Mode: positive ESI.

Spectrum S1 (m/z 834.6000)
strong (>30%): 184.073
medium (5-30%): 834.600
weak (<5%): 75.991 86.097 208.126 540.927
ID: Lipid: PC 40:6 (C48H84NO8P, [M+H]+). Only the total of carbons and double bonds is known. tR 23.7 min. CE 25.
Annotated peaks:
- m/z 834.600 C48H85NO8P+ precursor
- m/z 184.073 C5H15NO4P+
- m/z 86.097 C5H12N+

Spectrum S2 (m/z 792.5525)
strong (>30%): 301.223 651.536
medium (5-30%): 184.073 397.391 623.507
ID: Ion formula C45H79NO8P+; adduct and structure open. Class: Glycerophospholipids. (p = 0.90). tR 23.7 min. CE 25.
Annotated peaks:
- m/z 651.536 C43H71O4+
- m/z 623.507 C41H67O4+
- m/z 184.073 C5H15NO4P+

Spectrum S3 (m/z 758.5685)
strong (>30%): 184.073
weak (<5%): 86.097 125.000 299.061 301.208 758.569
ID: Level 3: PC 34:2 | C42H80NO8P | [M+H]+. tR 23.6 min. CE 25.
Annotated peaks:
- m/z 758.569 C42H81NO8P+ precursor
- m/z 184.073 C5H15NO4P+

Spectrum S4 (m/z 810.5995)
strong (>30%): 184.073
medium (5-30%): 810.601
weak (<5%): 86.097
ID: Ion C46H85NO8P+, likely [M+H]+ of C46H84NO8P; structure open. (p = 1.00). tR 23.7 min. CE 25.
Annotated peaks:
- m/z 810.601 C46H85NO8P+ precursor
- m/z 184.073 C5H15NO4P+

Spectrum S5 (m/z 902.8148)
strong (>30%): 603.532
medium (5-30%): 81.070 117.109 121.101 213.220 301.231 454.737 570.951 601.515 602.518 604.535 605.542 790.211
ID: Level 3: TG 54:3 | C57H104O6 | [M+NH4]+. tR 23.7 min. CE 25.
Annotated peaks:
- m/z 602.518 C38H68NO4+
- m/z 121.101 C9H13+
- m/z 81.070 C6H9+

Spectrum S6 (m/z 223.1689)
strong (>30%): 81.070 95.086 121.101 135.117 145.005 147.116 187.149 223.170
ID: Ion formula C14H23O2+; adduct and structure open. (p = 0.98). tR 23.6 min. CE 25.
Chance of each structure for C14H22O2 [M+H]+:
- CC1(C)C2CCC3(C)C(C2)C(=O)CCC13O, p=0.14
- Norketoagarofuran, CC1(C)OC23CC1CCC2(C)CCCC3=O, p=0.12
- 3,3,8-trimethyl-4-oxatricyclo[6.3.1.01,5]dodecan-12-one, CC1(C)CC23CCCC(C)(CCC2O1)C3=O, p=0.07
- something else, p=0.67
Annotated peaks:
- m/z 223.170 C14H23O2+ precursor
- m/z 187.149 C14H19+ loss of 2 H2O
- m/z 135.117 C10H15+ loss of C4H8O2
- m/z 121.101 C9H13+
- m/z 95.086 C7H11+
- m/z 81.070 C6H9+

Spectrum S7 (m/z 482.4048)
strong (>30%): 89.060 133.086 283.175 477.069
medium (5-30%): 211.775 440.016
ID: Ion C25H56NO7+, likely [M+NH4]+ of C25H52O7; structure open. (p = 0.96). tR 23.7 min. CE 25.
Chance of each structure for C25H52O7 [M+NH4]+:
- CCCCCCCCCCCCCOCCOCCOCCOCCOCCOCCO, p=0.30
- CCCCCCCCCCCC(C)OCCOCCOCCOCCOCCOCCO (in silico), p=0.04
- CC(C)CCCCCCCCCCOCCOCCOCCOCCOCCOCCO, p=0.03
- something else, p=0.63
Annotated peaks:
- m/z 283.175 C12H27O7+

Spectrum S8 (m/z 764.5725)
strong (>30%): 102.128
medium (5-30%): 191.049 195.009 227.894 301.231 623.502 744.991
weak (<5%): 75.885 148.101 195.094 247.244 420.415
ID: No confident match or formula. tR 23.7 min. CE 25.

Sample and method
Species: Mus musculus
Acquired on: Thermo Q Exactive Plus Orbitrap
Method: positive mode, reversed phase C18
Genotype: wild type
Treatment: 24 h fasting then N-acetylcysteine
Time: 3 h NAC
Material: liver
Title: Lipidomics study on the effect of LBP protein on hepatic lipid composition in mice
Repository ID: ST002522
